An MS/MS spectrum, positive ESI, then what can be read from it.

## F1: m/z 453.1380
139.0393  100 = C7H7O3+; 147.0446  19 = C9H7O2+; 140.0426  11; 289.0717  8 = C15H13O6+; 151.0406  4; 205.0516  3; 148.0485  3; 163.0382  3; 290.0726  2; 123.0434  2
What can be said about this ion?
Likely formula C21H24O11 ([M+H]+, ion C21H25O11+). Retention 204 s.
Possible structures for C21H24O11 [M+H]+ (probability): CC1OC(OC2Cc3c(O)cc(O)cc3OC2c2cc(O)c(O)c(O)c2)C(O)C(O)C1O, p=0.15 | Catechin 7-O-glucopyranoside, OCC1OC(Oc2cc(O)c3c(c2)OC(c2ccc(O)c(O)c2)C(O)C3)C(O)C(O)C1O, p=0.04 | other, p=0.81

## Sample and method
Sample origin: Camellia sinensis
Sample: material: green tea
Data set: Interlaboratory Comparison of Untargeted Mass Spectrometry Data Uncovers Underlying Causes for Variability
